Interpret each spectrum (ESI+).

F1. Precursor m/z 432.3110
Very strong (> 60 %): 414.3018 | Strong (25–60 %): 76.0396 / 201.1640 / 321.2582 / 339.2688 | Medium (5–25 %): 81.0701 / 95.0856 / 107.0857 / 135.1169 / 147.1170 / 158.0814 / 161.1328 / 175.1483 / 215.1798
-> Neutral formula C26H43NO5 ([M+H-H2O]+); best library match Glycoursodeoxycholic acid, SMILES OC1CC2CC(O)CCC2(C)C2CCC3(C)C(C(C)CCC(=O)NCC(=O)O)CCC3C12. Belongs to Lipids and lipid-like molecules / Steroids and steroid derivatives. Eluted at 536 s.
Peak assignments: 76.0396 = C2H6NO2+ | 81.0701 = C6H9+ | 95.0856 = C7H11+ | 107.0857 = C8H11+ | 135.1169 = C10H15+ | 147.1170 = C11H15+ | 158.0814 = C7H12NO3+ (*C(C)CCC(=O)NCC(=O)O) | 161.1328 = C12H17+ | 175.1483 = C13H19+ | 201.1640 = C15H21+ | 215.1798 = C16H23+ | 321.2582 = C24H33+ | 339.2688 = C24H35O+ (loss of C2H7NO3) | 414.3018 = C26H40NO3+ (loss of H2O)

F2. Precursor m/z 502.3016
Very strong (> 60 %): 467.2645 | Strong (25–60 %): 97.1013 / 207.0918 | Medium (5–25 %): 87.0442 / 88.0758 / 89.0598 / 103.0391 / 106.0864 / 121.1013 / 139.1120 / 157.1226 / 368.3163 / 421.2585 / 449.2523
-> The ion is C25H44NO9+. Confidence 0.97. Eluted at 537 s.
Peak assignments: 87.0442 = C4H7O2+ | 89.0598 = C4H9O2+ | 97.1013 = C7H13+ | 103.0391 = C4H7O3+ | 121.1013 = C9H13+ | 139.1120 = C9H15O+ | 157.1226 = C9H17O2+ | 368.3163 = C22H42NO3+ | 421.2585 = C24H37O6+ (loss of CH7NO3) | 467.2645 = C25H39O8+ (loss of H2O + NH3)

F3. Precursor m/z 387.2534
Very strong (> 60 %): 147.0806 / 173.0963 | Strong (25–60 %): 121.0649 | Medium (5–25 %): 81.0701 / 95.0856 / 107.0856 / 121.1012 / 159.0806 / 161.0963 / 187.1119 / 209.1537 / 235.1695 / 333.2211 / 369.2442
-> Ion C24H35O4+, likely [M+H]+ of C24H34O4; structure open. Likely class: Steroids and steroid derivatives. Confidence 0.99. Eluted at 539 s.
Peak assignments: 81.0701 = C6H9+ | 95.0856 = C7H11+ | 107.0856 = C8H11+ | 121.0649 = C8H9O+ | 121.1012 = C9H13+ | 147.0806 = C10H11O+ | 159.0806 = C11H11O+ | 161.0963 = C11H13O+ | 173.0963 = C12H13O+ | 187.1119 = C13H15O+ | 209.1537 = C13H21O2+ | 235.1695 = C15H23O2+ | 333.2211 = C24H29O+ (loss of 3 H2O)
Possible structures for C24H34O4 [M+H]+ (probability): 7alpha-Hydroxy-3-oxochola-1,4-dien-24-oic Acid, CC(CCC(=O)O)C1CCC2C3C(O)CC4=CC(=O)C=CC4(C)C3CCC12C: 18% | CC12C=CC(=O)C=C1CCC1C2CCC2(C)C(C(CO)CCC(=O)O)CCC12: 6% | something else: 76%

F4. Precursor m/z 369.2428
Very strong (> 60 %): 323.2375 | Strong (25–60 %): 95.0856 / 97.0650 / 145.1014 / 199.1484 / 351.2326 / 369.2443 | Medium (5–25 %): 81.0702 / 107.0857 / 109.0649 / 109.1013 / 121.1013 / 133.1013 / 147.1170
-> The ion is C24H33O3+. Likely class: Steroids and steroid derivatives. Confidence 1.00. Eluted at 543 s.
Peak assignments: 81.0702 = C6H9+ | 95.0856 = C7H11+ | 97.0650 = C6H9O+ | 107.0857 = C8H11+ | 109.0649 = C7H9O+ | 109.1013 = C8H13+ | 121.1013 = C9H13+ | 145.1014 = C11H13+ | 147.1170 = C11H15+ | 199.1484 = C15H19+ | 323.2375 = C23H31O+ (loss of CH2O2) | 351.2326 = C24H31O2+ (loss of H2O) | 369.2443 = C24H33O3+ (precursor)

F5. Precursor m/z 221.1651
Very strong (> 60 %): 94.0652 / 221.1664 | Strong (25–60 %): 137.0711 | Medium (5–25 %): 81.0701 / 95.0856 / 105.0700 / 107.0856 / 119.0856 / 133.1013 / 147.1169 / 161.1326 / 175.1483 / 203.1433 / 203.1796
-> Ion C13H21N2O+, likely [M+H]+ of C13H20N2O; structure open. Likely class: Benzene and substituted derivatives. Confidence 1.00. Eluted at 544 s.
Peak assignments: 81.0701 = C6H9+ | 94.0652 = C6H8N+ | 95.0856 = C7H11+ | 105.0700 = C8H9+ | 107.0856 = C8H11+ | 119.0856 = C9H11+ | 137.0711 = C7H9N2O+ (loss of C6H12) | 147.1169 = C11H15+ (loss of C2H6N2O) | 161.1326 = C12H17+ (loss of CH4N2O) | 221.1664 = C13H21N2O+ (precursor)

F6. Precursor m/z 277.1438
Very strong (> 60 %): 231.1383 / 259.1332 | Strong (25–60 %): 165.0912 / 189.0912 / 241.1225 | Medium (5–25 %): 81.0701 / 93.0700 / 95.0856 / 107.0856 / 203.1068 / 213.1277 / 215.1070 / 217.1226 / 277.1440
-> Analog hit: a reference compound | CC(C(=O)O)=C1CCC2(C)CCC(=O)C(C)C2C1=O | [M+H]+ | delta +12.0000 | +C. Ion C16H21O4+, neutral C16H20O4. The link is tentative. Eluted at 544 s.
Peak assignments: 81.0701 = C6H9+ | 93.0700 = C7H9+ | 95.0856 = C7H11+ | 107.0856 = C8H11+ | 189.0912 = C12H13O2+ (loss of C4H8O2) | 203.1068 = C13H15O2+ (loss of C3H6O2) | 213.1277 = C15H17O+ (loss of CH2O2 + H2O) | 217.1226 = C14H17O2+ (loss of C2H4O2) | 231.1383 = C15H19O2+ (loss of CH2O2) | 241.1225 = C16H17O2+ (loss of 2 H2O) | 259.1332 = C16H19O3+ (loss of H2O) | 277.1440 = C16H21O4+ (precursor)

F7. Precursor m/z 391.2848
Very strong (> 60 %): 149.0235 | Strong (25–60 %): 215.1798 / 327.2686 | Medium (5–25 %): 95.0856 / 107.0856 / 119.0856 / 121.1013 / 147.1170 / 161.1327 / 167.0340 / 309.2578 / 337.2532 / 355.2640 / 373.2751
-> The ion is C24H39O4+. Likely class: Steroids and steroid derivatives. Confidence 1.00. Eluted at 547 s.
Peak assignments: 95.0856 = C7H11+ | 107.0856 = C8H11+ | 119.0856 = C9H11+ | 121.1013 = C9H13+ | 147.1170 = C11H15+ | 149.0235 = C8H5O3+ | 161.1327 = C12H17+ | 167.0340 = C8H7O4+ | 215.1798 = C16H23+ | 309.2578 = C23H33+ (loss of CH6O4) | 327.2686 = C23H35O+ (loss of CH2O2 + H2O) | 337.2532 = C24H33O+ (loss of 3 H2O) | 355.2640 = C24H35O2+ (loss of 2 H2O) | 373.2751 = C24H37O3+ (loss of H2O)

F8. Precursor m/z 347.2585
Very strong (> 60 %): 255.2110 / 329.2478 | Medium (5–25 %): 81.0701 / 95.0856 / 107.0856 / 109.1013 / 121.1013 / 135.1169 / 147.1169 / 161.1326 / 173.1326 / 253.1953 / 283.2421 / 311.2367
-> The ion is C22H35O3+. Likely class: Steroids and steroid derivatives. Confidence 1.00. Eluted at 557 s.
Peak assignments: 81.0701 = C6H9+ | 95.0856 = C7H11+ | 107.0856 = C8H11+ | 109.1013 = C8H13+ | 121.1013 = C9H13+ | 135.1169 = C10H15+ | 147.1169 = C11H15+ | 161.1326 = C12H17+ | 173.1326 = C13H17+ | 253.1953 = C19H25+ (loss of C3H10O3) | 255.2110 = C19H27+ (loss of C3H8O3) | 283.2421 = C21H31+ (loss of CH2O2 + H2O) | 311.2367 = C22H31O+ (loss of 2 H2O) | 329.2478 = C22H33O2+ (loss of H2O)
Possible structures (probability): CC1C(=O)OC2CC3C4CCC5CC(O)CCC5(C)C4CCC3(C)C21 as [M+H]+: 13% | Dinordeoxycholic acid, CC(C(=O)O)C1CCC2C3CCC4CC(O)CCC4(C)C3CC(O)C12C as [M+H-H2O]+: 6% | Bis-nor-chenodeoxycholic-acid, CC(C(=O)O)C1CCC2C3C(O)CC4CC(O)CCC4(C)C3CCC12C as [M+H-H2O]+: 4% | something else: 77%

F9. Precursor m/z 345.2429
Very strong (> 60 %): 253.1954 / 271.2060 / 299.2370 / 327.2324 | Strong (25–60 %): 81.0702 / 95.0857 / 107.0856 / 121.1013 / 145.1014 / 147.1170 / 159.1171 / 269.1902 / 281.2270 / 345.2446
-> The ion is C22H33O3+. Confidence 1.00. Eluted at 560 s.
Peak assignments: 81.0702 = C6H9+ | 95.0857 = C7H11+ | 107.0856 = C8H11+ | 121.1013 = C9H13+ | 145.1014 = C11H13+ | 147.1170 = C11H15+ | 159.1171 = C12H15+ | 253.1954 = C19H25+ (loss of C3H8O3) | 269.1902 = C19H25O+ (loss of C3H8O2) | 271.2060 = C19H27O+ (loss of C3H6O2) | 281.2270 = C21H29+ (loss of CH2O2 + H2O) | 299.2370 = C21H31O+ (loss of CH2O2) | 327.2324 = C22H31O2+ (loss of H2O) | 345.2446 = C22H33O3+ (precursor)
Possible structures (probability): Dinorhyocholic acid, CC(C(=O)O)C1CCC2C3C(O)C(O)C4CC(O)CCC4(C)C3CCC12C as [M+H-2H2O]+: 17% | CC1C(=O)OC2CC3C4CCC5CC6OC6CC5(C)C4CCC3(C)C21 as [M+H]+: 9% | CC1C(=O)OC2CC3C4CCC5CC(O)C(O)CC5(C)C4CCC3(C)C21 as [M+H-H2O]+: 7% | CC(C(=O)O)C1CCC2C3CC(=O)C45CC4CCC5(C)C3CCC12C as [M+H]+: 4% | CC1C(=O)OC2CC3C4CCC5CC(=O)CCC5(C)C4CCC3(C)C21 as [M+H]+: 4% | something else: 59%

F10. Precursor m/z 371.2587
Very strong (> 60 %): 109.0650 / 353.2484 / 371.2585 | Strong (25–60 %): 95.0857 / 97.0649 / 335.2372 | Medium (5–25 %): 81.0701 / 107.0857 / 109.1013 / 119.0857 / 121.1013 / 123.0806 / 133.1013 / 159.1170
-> Level 3: related to the [M+H]+ ion of Testololactone, CC12CCC3C(CC=C4CC(=O)CCC43C)C1CCC(=O)O2, with +C5H8 (+68.0626 Da). So [M+H]+ of C24H34O3. Treat the relationship as a lead only. Eluted at 560 s.
Peak assignments: 81.0701 = C6H9+ | 95.0857 = C7H11+ | 97.0649 = C6H9O+ | 107.0857 = C8H11+ | 109.0650 = C7H9O+ | 119.0857 = C9H11+ | 121.1013 = C9H13+ | 123.0806 = C8H11O+ | 159.1170 = C12H15+ | 335.2372 = C24H31O+ (loss of 2 H2O) | 353.2484 = C24H33O2+ (loss of H2O) | 371.2585 = C24H35O3+ (precursor)

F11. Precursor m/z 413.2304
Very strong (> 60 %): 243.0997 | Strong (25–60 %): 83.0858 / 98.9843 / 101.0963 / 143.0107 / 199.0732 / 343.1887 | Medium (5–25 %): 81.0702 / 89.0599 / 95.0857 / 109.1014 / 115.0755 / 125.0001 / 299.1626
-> The ion is C23H34NaO5+. Another ion of the same compound would help confirm this. Confidence 0.94. Eluted at 563 s.
Peak assignments: 81.0702 = C6H9+ | 83.0858 = C6H11+ | 95.0857 = C7H11+ | 101.0963 = C6H13O+ | 109.1014 = C8H13+ | 115.0755 = C6H11O2+ | 143.0107 = C7H4NaO2+ | 199.0732 = C11H12NaO2+ | 243.0997 = C13H16NaO3+ | 299.1626 = C17H24NaO3+ | 343.1887 = C19H28NaO4+ (loss of C4H6O)

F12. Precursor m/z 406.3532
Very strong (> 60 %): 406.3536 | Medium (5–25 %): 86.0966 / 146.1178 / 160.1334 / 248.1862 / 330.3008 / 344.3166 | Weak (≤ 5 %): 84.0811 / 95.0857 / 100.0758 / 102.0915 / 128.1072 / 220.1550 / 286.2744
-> The ion is C22H48NO5+. Confidence 0.96. Eluted at 565 s.
Peak assignments: 84.0811 = C5H10N+ | 86.0966 = C5H12N+ | 95.0857 = C7H11+ | 100.0758 = C5H10NO+ | 102.0915 = C5H12NO+ | 128.1072 = C7H14NO+ | 146.1178 = C7H16NO2+ | 160.1334 = C8H18NO2+ | 220.1550 = C10H22NO4+ | 248.1862 = C12H26NO4+ | 286.2744 = C17H36NO2+ | 330.3008 = C19H40NO3+ (loss of C3H8O2) | 344.3166 = C20H42NO3+ (loss of C2H6O2) | 406.3536 = C22H48NO5+ (precursor)

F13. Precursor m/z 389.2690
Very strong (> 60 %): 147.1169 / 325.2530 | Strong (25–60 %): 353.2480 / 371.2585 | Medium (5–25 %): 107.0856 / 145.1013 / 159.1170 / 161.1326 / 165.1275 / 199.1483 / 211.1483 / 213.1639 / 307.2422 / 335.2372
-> The ion is C24H37O4+. Likely class: Steroids and steroid derivatives. Confidence 1.00. Eluted at 580 s.
Peak assignments: 107.0856 = C8H11+ | 145.1013 = C11H13+ | 147.1169 = C11H15+ | 159.1170 = C12H15+ | 161.1326 = C12H17+ | 165.1275 = C11H17O+ | 199.1483 = C15H19+ | 211.1483 = C16H19+ | 213.1639 = C16H21+ | 307.2422 = C23H31+ (loss of CH6O4) | 325.2530 = C23H33O+ (loss of CH2O2 + H2O) | 335.2372 = C24H31O+ (loss of 3 H2O) | 353.2480 = C24H33O2+ (loss of 2 H2O) | 371.2585 = C24H35O3+ (loss of H2O)

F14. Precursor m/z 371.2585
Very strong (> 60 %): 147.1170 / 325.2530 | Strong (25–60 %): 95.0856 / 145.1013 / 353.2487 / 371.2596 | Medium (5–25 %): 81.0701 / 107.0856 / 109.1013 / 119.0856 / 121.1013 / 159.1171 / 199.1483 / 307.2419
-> The ion is C24H35O3+. Likely class: Steroids and steroid derivatives. Confidence 1.00. Possibly an in-source product of F13. Eluted at 581 s.
Peak assignments: 81.0701 = C6H9+ | 95.0856 = C7H11+ | 107.0856 = C8H11+ | 109.1013 = C8H13+ | 119.0856 = C9H11+ | 121.1013 = C9H13+ | 145.1013 = C11H13+ | 147.1170 = C11H15+ | 159.1171 = C12H15+ | 199.1483 = C15H19+ | 307.2419 = C23H31+ (loss of CH2O2 + H2O) | 325.2530 = C23H33O+ (loss of CH2O2) | 353.2487 = C24H33O2+ (loss of H2O) | 371.2596 = C24H35O3+ (precursor)

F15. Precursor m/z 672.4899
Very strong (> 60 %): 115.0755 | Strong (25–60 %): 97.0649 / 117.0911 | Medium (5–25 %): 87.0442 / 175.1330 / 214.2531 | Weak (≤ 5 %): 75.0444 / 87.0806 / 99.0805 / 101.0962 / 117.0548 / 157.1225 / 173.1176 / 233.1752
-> Ion C33H70NO12+, likely [M+NH4]+ of C33H66O12; structure open. Confidence 0.94. Eluted at 586 s.
Peak assignments: 87.0442 = C4H7O2+ | 97.0649 = C6H9O+ | 99.0805 = C6H11O+ | 115.0755 = C6H11O2+ | 117.0911 = C6H13O2+ | 173.1176 = C9H17O3+ | 175.1330 = C9H19O3+ | 214.2531 = C14H32N+
Possible structures for C33H66O12 [M+NH4]+ (probability): CC(O)COC(C)COC(C)COC(C)COC(C)COC(C)COC(C)COC(C)COC(C)COC(C)COCC1CO1 (in silico): 10% | something else: 90%

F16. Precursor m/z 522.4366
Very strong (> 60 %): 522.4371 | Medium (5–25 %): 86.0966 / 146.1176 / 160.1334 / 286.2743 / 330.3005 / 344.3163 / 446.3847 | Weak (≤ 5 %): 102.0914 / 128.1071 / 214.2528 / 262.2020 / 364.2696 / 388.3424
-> Precursor ion composition C28H60NO7+; no structure assigned. Eluted at 589 s.
Peak assignments: 86.0966 = C5H12N+ | 102.0914 = C5H12NO+ | 128.1071 = C7H14NO+ | 146.1176 = C7H16NO2+ | 160.1334 = C8H18NO2+ | 214.2528 = C14H32N+ | 262.2020 = C13H28NO4+ | 286.2743 = C17H36NO2+ | 330.3005 = C19H40NO3+ | 344.3163 = C20H42NO3+ | 364.2696 = C18H38NO6+ | 388.3424 = C22H46NO4+ | 446.3847 = C25H52NO5+ (loss of C3H8O2) | 522.4371 = C28H60NO7+ (precursor)

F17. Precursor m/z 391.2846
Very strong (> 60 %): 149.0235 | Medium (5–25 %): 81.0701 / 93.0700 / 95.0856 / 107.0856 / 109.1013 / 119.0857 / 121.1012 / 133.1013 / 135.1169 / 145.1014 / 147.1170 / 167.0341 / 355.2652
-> The ion is C24H39O4+. Confidence 1.00. Eluted at 589 s.
Peak assignments: 81.0701 = C6H9+ | 93.0700 = C7H9+ | 95.0856 = C7H11+ | 107.0856 = C8H11+ | 109.1013 = C8H13+ | 119.0857 = C9H11+ | 121.1012 = C9H13+ | 135.1169 = C10H15+ | 145.1014 = C11H13+ | 147.1170 = C11H15+ | 149.0235 = C8H5O3+ | 167.0341 = C8H7O4+

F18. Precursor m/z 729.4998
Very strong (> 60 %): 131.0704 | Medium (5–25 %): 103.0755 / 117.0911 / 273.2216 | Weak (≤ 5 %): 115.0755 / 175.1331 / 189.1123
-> The ion is C36H73O14+. Likely class: Organooxygen compounds. Confidence 0.92. Eluted at 590 s.
Peak assignments: 103.0755 = C5H11O2+ | 117.0911 = C6H13O2+ | 131.0704 = C6H11O3+ | 273.2216 = C19H29O+

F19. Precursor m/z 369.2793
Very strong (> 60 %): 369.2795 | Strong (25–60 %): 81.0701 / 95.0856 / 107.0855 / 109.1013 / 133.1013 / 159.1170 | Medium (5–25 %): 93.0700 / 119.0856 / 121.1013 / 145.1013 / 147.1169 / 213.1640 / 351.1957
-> The ion is C25H37O2+. Likely class: Prenol lipids. Confidence 1.00. Eluted at 593 s.
Peak assignments: 81.0701 = C6H9+ | 93.0700 = C7H9+ | 95.0856 = C7H11+ | 107.0855 = C8H11+ | 109.1013 = C8H13+ | 119.0856 = C9H11+ | 121.1013 = C9H13+ | 145.1013 = C11H13+ | 147.1169 = C11H15+ | 159.1170 = C12H15+ | 213.1640 = C16H21+ | 369.2795 = C25H37O2+ (precursor)

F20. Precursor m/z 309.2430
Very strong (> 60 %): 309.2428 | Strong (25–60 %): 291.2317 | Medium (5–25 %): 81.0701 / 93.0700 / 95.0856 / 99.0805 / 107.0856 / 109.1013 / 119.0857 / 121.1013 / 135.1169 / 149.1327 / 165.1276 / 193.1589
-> Level 3: related to the [M+H]+ ion of b-Caryophyllene oxide, C=C1CCC2OC2(C)CCC2C1CC2(C)C, with +C4H8O2 (+88.0524 Da). Formula C19H32O3, [M+H]+. The scaffold is a hypothesis. Eluted at 613 s.
Peak assignments: 81.0701 = C6H9+ | 93.0700 = C7H9+ | 95.0856 = C7H11+ | 107.0856 = C8H11+ | 109.1013 = C8H13+ | 119.0857 = C9H11+ | 121.1013 = C9H13+ | 135.1169 = C10H15+ | 149.1327 = C11H17+ | 165.1276 = C11H17O+ | 291.2317 = C19H31O2+ (loss of H2O) | 309.2428 = C19H33O3+ (precursor)

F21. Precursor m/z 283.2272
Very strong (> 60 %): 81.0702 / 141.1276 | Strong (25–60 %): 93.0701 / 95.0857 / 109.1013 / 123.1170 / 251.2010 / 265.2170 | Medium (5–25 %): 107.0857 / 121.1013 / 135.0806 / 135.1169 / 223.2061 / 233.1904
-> The ion is C17H31O3+. Confidence 0.96. Eluted at 614 s.
Peak assignments: 81.0702 = C6H9+ | 93.0701 = C7H9+ | 95.0857 = C7H11+ | 107.0857 = C8H11+ | 109.1013 = C8H13+ | 121.1013 = C9H13+ | 123.1170 = C9H15+ | 135.0806 = C9H11O+ | 135.1169 = C10H15+ | 141.1276 = C9H17O+ | 223.2061 = C15H27O+ (loss of C2H4O2) | 233.1904 = C16H25O+ (loss of CH6O2) | 251.2010 = C16H27O2+ (loss of CH4O) | 265.2170 = C17H29O2+ (loss of H2O)

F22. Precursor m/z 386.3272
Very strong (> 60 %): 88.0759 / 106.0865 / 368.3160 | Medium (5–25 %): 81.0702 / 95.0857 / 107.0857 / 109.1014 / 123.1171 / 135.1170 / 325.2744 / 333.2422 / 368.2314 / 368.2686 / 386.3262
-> The ion is C22H44NO4+. Likely class: Fatty Acyls. Confidence 1.00. Eluted at 614 s.
Peak assignments: 81.0702 = C6H9+ | 88.0759 = C4H10NO+ | 95.0857 = C7H11+ | 106.0865 = C4H12NO2+ | 107.0857 = C8H11+ | 109.1014 = C8H13+ | 123.1171 = C9H15+ | 135.1170 = C10H15+ | 325.2744 = C20H37O3+ (loss of C2H7NO) | 368.3160 = C22H42NO3+ (loss of H2O) | 386.3262 = C22H44NO4+ (precursor)

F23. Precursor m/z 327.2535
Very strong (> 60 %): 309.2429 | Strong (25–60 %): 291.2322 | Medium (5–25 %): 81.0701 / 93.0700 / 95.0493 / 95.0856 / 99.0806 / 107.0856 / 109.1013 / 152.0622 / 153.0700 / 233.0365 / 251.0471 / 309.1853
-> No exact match. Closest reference: FA 18:2;O ([M+H]+ 297.2424), shifted by +30.0106 (+CH2O). Ion C19H35O4+, neutral C19H34O4. Treat the relationship as a lead only. Eluted at 614 s.
Peak assignments: 81.0701 = C6H9+ | 93.0700 = C7H9+ | 95.0856 = C7H11+ | 99.0806 = C6H11O+ | 107.0856 = C8H11+ | 109.1013 = C8H13+ | 291.2322 = C19H31O2+ (loss of 2 H2O) | 309.2429 = C19H33O3+ (loss of H2O)

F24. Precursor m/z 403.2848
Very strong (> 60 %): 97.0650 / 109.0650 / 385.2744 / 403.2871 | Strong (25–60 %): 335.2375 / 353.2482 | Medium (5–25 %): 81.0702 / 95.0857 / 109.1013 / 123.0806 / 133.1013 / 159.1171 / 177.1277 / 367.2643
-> The ion is C25H39O4+. Likely class: Steroids and steroid derivatives. Confidence 1.00. Eluted at 619 s.
Peak assignments: 81.0702 = C6H9+ | 95.0857 = C7H11+ | 97.0650 = C6H9O+ | 109.0650 = C7H9O+ | 109.1013 = C8H13+ | 123.0806 = C8H11O+ | 159.1171 = C12H15+ | 177.1277 = C12H17O+ | 335.2375 = C24H31O+ (loss of CH8O3) | 353.2482 = C24H33O2+ (loss of CH6O2) | 367.2643 = C25H35O2+ (loss of 2 H2O) | 385.2744 = C25H37O3+ (loss of H2O) | 403.2871 = C25H39O4+ (precursor)

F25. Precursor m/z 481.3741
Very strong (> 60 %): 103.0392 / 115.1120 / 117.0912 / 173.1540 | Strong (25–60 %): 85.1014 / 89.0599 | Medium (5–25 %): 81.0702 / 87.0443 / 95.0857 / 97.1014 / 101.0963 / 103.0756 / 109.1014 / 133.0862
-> Ion C25H53O8+, likely [M+H]+ of C25H52O8; structure open. Likely class: Organooxygen compounds. Confidence 0.94. Eluted at 619 s.
Peak assignments: 81.0702 = C6H9+ | 85.1014 = C6H13+ | 87.0443 = C4H7O2+ | 89.0599 = C4H9O2+ | 95.0857 = C7H11+ | 97.1014 = C7H13+ | 101.0963 = C6H13O+ | 103.0392 = C4H7O3+ | 103.0756 = C5H11O2+ | 109.1014 = C8H13+ | 115.1120 = C7H15O+ | 117.0912 = C6H13O2+ | 173.1540 = C10H21O2+
Possible structures for C25H52O8 [M+H]+ (probability): CCCCOCC(C)OCC(C)OCC(C)OCC(C)OCC(C)OCC(C)OCC(C)O: 14% | something else: 86%

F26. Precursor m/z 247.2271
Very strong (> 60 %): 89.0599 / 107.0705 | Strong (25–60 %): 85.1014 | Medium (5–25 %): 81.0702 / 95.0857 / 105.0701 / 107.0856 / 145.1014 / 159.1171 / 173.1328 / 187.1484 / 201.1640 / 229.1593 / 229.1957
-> Ion C14H31O3+, likely [M+H]+ of C14H30O3; structure open. Confidence 0.95. Eluted at 622 s.
Peak assignments: 81.0702 = C6H9+ | 85.1014 = C6H13+ | 95.0857 = C7H11+ | 107.0705 = C4H11O3+ | 107.0856 = C8H11+
Possible structures for C14H30O3 [M+H]+ (probability): 2-(2-decoxyethoxy)ethanol, CCCCCCCCCCOCCOCCO: 37% | something else: 63%

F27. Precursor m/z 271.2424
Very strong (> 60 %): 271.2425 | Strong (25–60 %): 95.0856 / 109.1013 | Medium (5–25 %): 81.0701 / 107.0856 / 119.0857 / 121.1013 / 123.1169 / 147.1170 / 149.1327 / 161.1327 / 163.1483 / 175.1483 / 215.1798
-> The ion is C20H31+. Confidence 1.00. Eluted at 624 s.
Peak assignments: 81.0701 = C6H9+ | 95.0856 = C7H11+ | 107.0856 = C8H11+ | 109.1013 = C8H13+ | 119.0857 = C9H11+ | 121.1013 = C9H13+ | 123.1169 = C9H15+ | 147.1170 = C11H15+ | 149.1327 = C11H17+ | 161.1327 = C12H17+ | 163.1483 = C12H19+ | 175.1483 = C13H19+ (loss of C7H12) | 215.1798 = C16H23+ (loss of C4H8) | 271.2425 = C20H31+ (precursor)

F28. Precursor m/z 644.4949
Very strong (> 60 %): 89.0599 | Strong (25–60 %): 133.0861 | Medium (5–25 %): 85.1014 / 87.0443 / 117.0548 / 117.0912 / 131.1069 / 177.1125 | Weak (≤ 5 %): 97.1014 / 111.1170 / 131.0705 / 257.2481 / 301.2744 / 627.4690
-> The ion is C32H70NO11+. Likely class: Organooxygen compounds. Confidence 0.99. Eluted at 636 s.
Peak assignments: 85.1014 = C6H13+ | 87.0443 = C4H7O2+ | 89.0599 = C4H9O2+ | 97.1014 = C7H13+ | 117.0548 = C5H9O3+ | 117.0912 = C6H13O2+ | 131.1069 = C7H15O2+ | 177.1125 = C8H17O4+ | 257.2481 = C16H33O2+

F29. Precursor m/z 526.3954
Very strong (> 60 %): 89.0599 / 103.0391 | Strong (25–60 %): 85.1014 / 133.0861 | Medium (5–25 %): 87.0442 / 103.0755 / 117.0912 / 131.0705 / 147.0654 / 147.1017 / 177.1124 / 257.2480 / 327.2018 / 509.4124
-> Ion C26H56NO9+, likely [M+NH4]+ of C26H52O9; structure open. Confidence 0.97. Eluted at 649 s.
Peak assignments: 85.1014 = C6H13+ | 87.0442 = C4H7O2+ | 89.0599 = C4H9O2+ | 103.0391 = C4H7O3+ | 103.0755 = C5H11O2+ | 117.0912 = C6H13O2+ | 131.0705 = C6H11O3+ | 147.0654 = C6H11O4+ | 147.1017 = C7H15O3+ | 177.1124 = C8H17O4+ | 257.2480 = C16H33O2+ | 327.2018 = C14H31O8+
Possible structures for C26H52O9 [M+NH4]+ (probability): CCCCCCCCCCCCOCCOCCOCCOCCOCCOCCOCC(=O)O: 18% | something else: 82%

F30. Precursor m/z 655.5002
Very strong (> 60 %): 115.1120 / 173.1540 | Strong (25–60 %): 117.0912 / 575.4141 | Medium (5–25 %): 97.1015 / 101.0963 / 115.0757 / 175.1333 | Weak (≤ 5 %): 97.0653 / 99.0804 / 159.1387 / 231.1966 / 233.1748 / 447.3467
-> Ion C34H71O11+, likely [M+H]+ of C34H70O11; structure open. Likely class: Organooxygen compounds. Confidence 0.97. Eluted at 656 s.
Peak assignments: 97.1015 = C7H13+ | 101.0963 = C6H13O+ | 115.0757 = C6H11O2+ | 115.1120 = C7H15O+ | 117.0912 = C6H13O2+ | 173.1540 = C10H21O2+ | 175.1333 = C9H19O3+ | 231.1966 = C13H27O3+
Possible structures for C34H70O11 [M+H]+ (probability): CCCCOC(C)COC(C)COC(C)COC(C)COC(C)COC(C)COC(C)COC(C)COC(C)COC(C)CO: 11% | something else: 89%

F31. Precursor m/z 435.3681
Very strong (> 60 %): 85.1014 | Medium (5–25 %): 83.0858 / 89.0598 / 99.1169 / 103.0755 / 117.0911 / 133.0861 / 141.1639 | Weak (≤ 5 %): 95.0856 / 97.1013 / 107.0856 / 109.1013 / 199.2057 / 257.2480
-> Ion C24H51O6+, likely [M+H]+ of C24H50O6; structure open. Likely class: Organooxygen compounds. Confidence 0.96. Eluted at 677 s.
Peak assignments: 83.0858 = C6H11+ | 85.1014 = C6H13+ | 97.1013 = C7H13+ | 99.1169 = C7H15+ | 103.0755 = C5H11O2+ | 117.0911 = C6H13O2+ | 141.1639 = C10H21+
Possible structures for C24H50O6 [M+H]+ (probability): CCCCCCCCCCCCOCC(C)OCC(C)OCCOCCOCCO: 16% | CCCCCCCCCCCCCCOCCOCCOCCOCCOCCO: 13% | CCCCCCCCCCOCC(C)OCC(C)OCC(C)OCC(C)OCCO (in silico): 5% | something else: 66%

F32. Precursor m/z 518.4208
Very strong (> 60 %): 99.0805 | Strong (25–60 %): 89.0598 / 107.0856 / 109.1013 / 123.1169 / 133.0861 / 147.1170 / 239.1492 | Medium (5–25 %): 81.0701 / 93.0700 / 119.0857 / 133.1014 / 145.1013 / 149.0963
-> Ion C32H56NO4+, likely [M+NH4]+ of C32H52O4; structure open. Confidence 0.96. Eluted at 686 s.
Peak assignments: 81.0701 = C6H9+ | 93.0700 = C7H9+ | 99.0805 = C6H11O+ | 107.0856 = C8H11+ | 109.1013 = C8H13+ | 119.0857 = C9H11+ | 123.1169 = C9H15+ | 145.1013 = C11H13+ | 147.1170 = C11H15+ | 149.0963 = C10H13O+

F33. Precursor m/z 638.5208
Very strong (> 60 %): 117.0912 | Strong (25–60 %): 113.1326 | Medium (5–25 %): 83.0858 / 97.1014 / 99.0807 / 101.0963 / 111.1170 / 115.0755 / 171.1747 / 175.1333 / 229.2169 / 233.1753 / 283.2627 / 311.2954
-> Ion C34H72NO9+, likely [M+NH4]+ of C34H68O9; structure open. Confidence 0.97. Eluted at 695 s.
Peak assignments: 83.0858 = C6H11+ | 97.1014 = C7H13+ | 99.0807 = C6H11O+ | 101.0963 = C6H13O+ | 111.1170 = C8H15+ | 113.1326 = C8H17+ | 115.0755 = C6H11O2+ | 117.0912 = C6H13O2+ | 171.1747 = C11H23O+ | 175.1333 = C9H19O3+ | 229.2169 = C14H29O2+ | 233.1753 = C12H25O4+ | 283.2627 = C18H35O2+ | 311.2954 = C20H39O2+

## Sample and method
Source given for the study: environmental samples
Instrument: Q Exactive
Study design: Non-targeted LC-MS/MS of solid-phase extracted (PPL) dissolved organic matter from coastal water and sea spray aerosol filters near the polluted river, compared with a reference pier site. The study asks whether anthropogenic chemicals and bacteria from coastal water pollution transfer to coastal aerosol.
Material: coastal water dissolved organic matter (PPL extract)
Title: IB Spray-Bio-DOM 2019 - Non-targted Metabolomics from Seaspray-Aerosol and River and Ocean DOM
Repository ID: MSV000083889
